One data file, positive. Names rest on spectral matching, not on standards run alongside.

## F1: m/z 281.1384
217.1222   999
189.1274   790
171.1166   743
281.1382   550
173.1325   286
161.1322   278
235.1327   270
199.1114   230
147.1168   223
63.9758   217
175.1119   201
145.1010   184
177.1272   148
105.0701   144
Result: Level 3: C15H20O5 | [M+H]+ | CC1C(=O)OC2C1CCC1(C)C(=O)C(=O)C(O)C(C)C21 or isomer. Retention time: 2.7 min.
Peaks: 105.0701 = C8H9+; 161.1322 = C12H17+; 171.1166 = C13H15+; 175.1119 = C12H15O+; 189.1274 = C13H17O+ (loss of C2H4O4); 199.1114 = C14H15O+ (loss of CH6O4); 217.1222 = C14H17O2+ (loss of CH2O2 + H2O); 235.1327 = C14H19O3+ (loss of CH2O2); 281.1382 = precursor

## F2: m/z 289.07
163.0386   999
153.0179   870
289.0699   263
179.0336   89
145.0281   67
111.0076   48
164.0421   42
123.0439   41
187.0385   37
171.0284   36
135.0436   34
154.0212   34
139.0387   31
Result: Level 2: 3-(3,4-Dihydroxyphenyl)-1-(2,4,6-trihydroxyphenyl)prop-2-en-1-one | C15H12O6 | [M+H]+ | O=C(C=Cc1ccc(O)c(O)c1)c1c(O)cc(O)cc1O The isomer O=C1c2cc(O)cc(O)c2OCC1c1ccc(O)c(O)c1 fits about as well. Retention time: 2.8 min.
Peaks: 111.0076 = C5H3O3+; 123.0439 = C7H7O2+; 135.0436 = C8H7O2+; 139.0387 = C7H7O3+; 145.0281 = C9H5O2+; 153.0179 = C7H5O4+; 163.0386 = C9H7O3+; 171.0284 = C7H7O5+; 179.0336 = C9H7O4+; 187.0385 = C11H7O3+; 289.0699 = precursor

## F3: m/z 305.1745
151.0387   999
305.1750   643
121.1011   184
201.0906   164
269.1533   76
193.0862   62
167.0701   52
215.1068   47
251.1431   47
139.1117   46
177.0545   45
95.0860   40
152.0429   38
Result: Level 3: C18H24O4 | [M+H]+ | 2,6-dihydroxy-7-methoxy-1,1,4a-trimethyl-3,4,10,10a-tetrahydro-2H-phenanthren-9-one or isomer | COc1cc2c(cc1O)C1(C)CCC(O)C(C)(C)C1CC2=O. Retention time: 3.3 min.
Peaks: 95.0860 = C7H11+; 139.1117 = C9H15O+; 151.0387 = C8H7O3+; 167.0701 = C9H11O3+; 177.0545 = C10H9O3+; 193.0862 = C11H13O3+; 201.0906 = C13H13O2+; 215.1068 = C14H15O2+ (loss of C4H10O2); 269.1533 = C18H21O2+ (loss of 2 H2O); 305.1750 = precursor

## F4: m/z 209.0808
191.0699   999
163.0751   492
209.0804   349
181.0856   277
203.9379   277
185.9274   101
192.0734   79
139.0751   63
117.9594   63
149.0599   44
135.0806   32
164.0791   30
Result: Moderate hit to Pyrenocine A, CC=CC(=O)c1c(OC)cc(=O)oc1C; C11H12O4 as [M+H]+. The formula is firmer than the structure. Retention time: 3.8 min.
Peaks: 135.0806 = C9H11O+ (loss of C2H2O3); 139.0751 = C8H11O2+ (loss of C3H2O2); 149.0599 = C9H9O2+ (loss of C2H4O2); 163.0751 = C10H11O2+ (loss of CH2O2); 181.0856 = C10H13O3+ (loss of CO); 191.0699 = C11H11O3+ (loss of H2O); 209.0804 = precursor

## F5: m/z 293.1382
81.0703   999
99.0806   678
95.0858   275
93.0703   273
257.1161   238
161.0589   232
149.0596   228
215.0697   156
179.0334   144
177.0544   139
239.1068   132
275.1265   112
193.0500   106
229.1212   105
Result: Putatively Cladosporin (C16H20O5, [M+H]+): C1(CC2CCCC(C)O2)Cc2cc(O)cc(O)c2C(=O)O1 Regioisomers cannot be ruled out by MS2. Retention time: 4.0 min.
Peaks: 81.0703 = C6H9+; 93.0703 = C7H9+; 95.0858 = C7H11+; 99.0806 = C6H11O+ (piece *C1CCCC(C)O1); 149.0596 = C9H9O2+; 161.0589 = C10H9O2+; 177.0544 = C10H9O3+; 179.0334 = C9H7O4+ (piece *C1Cc2cc(O)cc(O)c2C(=O)O1); 193.0500 = C10H9O4+ (piece *CC1Cc2cc(O)cc(O)c2C(=O)O1); 215.0697 = C13H11O3+ (loss of C3H10O2); 239.1068 = C16H15O2+ (loss of 3 H2O)

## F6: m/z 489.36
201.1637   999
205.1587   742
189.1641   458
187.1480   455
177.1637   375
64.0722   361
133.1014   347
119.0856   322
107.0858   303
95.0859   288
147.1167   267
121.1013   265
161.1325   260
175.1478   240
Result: Tentative: euscaphic acid (C30H48O5, [M+H]+), CC1CCC2(C(=O)O)CCC3(C)C(=CCC4C5(C)CC(O)C(O)C(C)(C)C5CCC43C)C2C1(C)O, or a close isomer. Ambiguous: arjunic acid (CC1(C)CCC2(C(=O)O)CCC3(C)C(=CCC4C5(C)CC(O)C(O)C(C)(C)C5CCC43C)C2C1O) fits too. Retention time: 4.2 min.
Peaks: 107.0858 = C8H11+; 119.0856 = C9H11+; 161.1325 = C12H17+; 175.1478 = C13H19+; 177.1637 = C13H21+; 187.1480 = C14H19+; 189.1641 = C14H21+; 201.1637 = C15H21+; 205.1587 = C14H21O+

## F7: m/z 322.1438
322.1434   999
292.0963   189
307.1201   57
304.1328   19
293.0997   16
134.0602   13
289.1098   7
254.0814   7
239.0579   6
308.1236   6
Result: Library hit: Acronine; C20H19NO3; [M+H]+; c1ccc2c(c1)c(=O)c1c(OC)cc3c(c1n2C)C=CC(C)(C)O3. A positional isomer or stereoisomer could give the same spectrum. Retention time: 4.5 min.
Peaks: 134.0602 = C8H8NO+; 254.0814 = C15H12NO3+ (loss of C5H8); 292.0963 = C18H14NO3+ (loss of C2H6); 304.1328 = C20H18NO2+ (loss of H2O); 307.1201 = C19H17NO3+•; 322.1434 = precursor

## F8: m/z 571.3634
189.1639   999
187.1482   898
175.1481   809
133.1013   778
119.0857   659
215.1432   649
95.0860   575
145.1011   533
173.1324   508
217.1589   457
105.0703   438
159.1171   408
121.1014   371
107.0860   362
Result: Level 3: C34H50O7 | [M+H]+ | carbenoxolone or isomer | C1(OC(=O)CCC(=O)O)CCC2(C)C(CCC3(C)C2C(=O)C=C2C4CC(C)(C(=O)O)CCC4(C)CCC23C)C1(C)C. Retention time: 5.9 min.
Peaks: 95.0860 = C7H11+; 105.0703 = C8H9+; 107.0860 = C8H11+; 119.0857 = C9H11+; 159.1171 = C12H15+; 173.1324 = C13H17+; 175.1481 = C13H19+; 187.1482 = C14H19+; 189.1639 = C14H21+; 215.1432 = C15H19O+; 217.1589 = C15H21O+

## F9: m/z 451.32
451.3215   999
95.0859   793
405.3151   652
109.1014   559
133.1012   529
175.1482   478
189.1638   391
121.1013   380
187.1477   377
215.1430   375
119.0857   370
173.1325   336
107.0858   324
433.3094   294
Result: C30H43O3+ fits the precursor and fragments; [M+H]+ of C30H42O3. Structure not assigned. Retention time: 6.1 min.
Peaks: 95.0859 = C7H11+; 107.0858 = C8H11+; 109.1014 = C8H13+; 119.0857 = C9H11+; 173.1325 = C13H17+; 175.1482 = C13H19+; 187.1477 = C14H19+; 189.1638 = C14H21+; 215.1430 = C15H19O+; 405.3151 = C29H41O+ (loss of CH2O2); 433.3094 = C30H41O2+ (loss of H2O); 451.3215 = precursor

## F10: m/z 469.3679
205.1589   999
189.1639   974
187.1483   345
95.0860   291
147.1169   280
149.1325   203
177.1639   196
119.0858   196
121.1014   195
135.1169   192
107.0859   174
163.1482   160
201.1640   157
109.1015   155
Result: Formula only (level 4): C31H48O3, [M+H]+. Retention time: 6.9 min.
Peaks: 95.0860 = C7H11+; 107.0859 = C8H11+; 109.1015 = C8H13+; 119.0858 = C9H11+; 149.1325 = C11H17+; 163.1482 = C12H19+; 177.1639 = C13H21+; 187.1483 = C14H19+; 189.1639 = C14H21+; 201.1640 = C15H21+; 205.1589 = C14H21O+

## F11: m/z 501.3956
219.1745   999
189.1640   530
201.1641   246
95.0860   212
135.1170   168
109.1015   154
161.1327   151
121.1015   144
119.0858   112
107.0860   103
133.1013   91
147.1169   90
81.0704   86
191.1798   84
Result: [M+H]+ of C32H52O4; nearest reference CC(=O)OC(C)(C)C1CCC(C)(C2CCC3(C)C2CCC2C4(C)CCC(=O)C(C)(C)C4CCC23C)O1, or a close isomer. Retention time: 7.5 min.
Peaks: 81.0704 = C6H9+; 95.0860 = C7H11+; 107.0860 = C8H11+; 109.1015 = C8H13+; 119.0858 = C9H11+; 161.1327 = C12H17+; 189.1640 = C14H21+; 201.1641 = C15H21+; 219.1745 = C15H23O+

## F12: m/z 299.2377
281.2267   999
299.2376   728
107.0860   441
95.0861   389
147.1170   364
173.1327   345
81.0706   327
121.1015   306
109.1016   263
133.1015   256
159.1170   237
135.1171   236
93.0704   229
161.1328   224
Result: Neutral formula C21H32O2 ([M+H-H2O]+); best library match pregnenolone, SMILES CC(=O)C1CCC2C3CC=C4CC(O)CCC4(C)C3CCC12C. No standard was run, so an isomer is possible. Retention time: 8.1 min.
Peaks: 81.0706 = C6H9+; 93.0704 = C7H9+; 95.0861 = C7H11+; 107.0860 = C8H11+; 109.1016 = C8H13+; 159.1170 = C12H15+; 161.1328 = C12H17+; 173.1327 = C13H17+; 281.2267 = C21H29+ (loss of H2O); 299.2376 = precursor

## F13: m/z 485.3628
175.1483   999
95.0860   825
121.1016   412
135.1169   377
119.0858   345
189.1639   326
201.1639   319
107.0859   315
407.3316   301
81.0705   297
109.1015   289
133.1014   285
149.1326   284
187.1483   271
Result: C31H48O4, [M+H]+: Methyl glycyrrhetinate or an isomer (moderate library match). COC(=O)C1(C)CCC2(C)CCC3(C)C(=CC(=O)C4C5(C)CCC(O)C(C)(C)C5CCC43C)C2C1 The spectrum does not separate it from COC(=O)C1(C)CCC2(C)CCC3(C)C(=C2C1)CC(=O)C1C2(C)CCC(O)C(C)(C)C2CCC13C. Retention time: 8.1 min.
Peaks: 81.0705 = C6H9+; 95.0860 = C7H11+; 107.0859 = C8H11+; 109.1015 = C8H13+; 119.0858 = C9H11+; 149.1326 = C11H17+; 175.1483 = C13H19+; 187.1483 = C14H19+; 189.1639 = C14H21+

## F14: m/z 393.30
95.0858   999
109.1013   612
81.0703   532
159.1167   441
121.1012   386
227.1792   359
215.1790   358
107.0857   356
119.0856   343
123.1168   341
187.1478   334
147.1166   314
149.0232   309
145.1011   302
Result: C24H40O4, [M+H]+: Deoxycholic acid or an isomer (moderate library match). CC(CCC(=O)O)C1CCC2C3CCC4CC(O)CCC4(C)C3CC(O)C12C. Retention time: 8.3 min.
Peaks: 81.0703 = C6H9+; 95.0858 = C7H11+; 107.0857 = C8H11+; 109.1013 = C8H13+; 119.0856 = C9H11+; 123.1168 = C9H15+; 149.0232 = C8H5O3+; 159.1167 = C12H15+; 187.1478 = C14H19+; 215.1790 = C16H23+

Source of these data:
Species: Euphorbiaceae
Instrument: Q-Exactive Plus
Preparation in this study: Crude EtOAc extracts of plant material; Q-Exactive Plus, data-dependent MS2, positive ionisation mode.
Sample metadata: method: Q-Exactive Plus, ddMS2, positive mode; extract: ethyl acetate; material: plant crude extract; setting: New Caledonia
Project: New Caledonian Euphorbiaceae part1
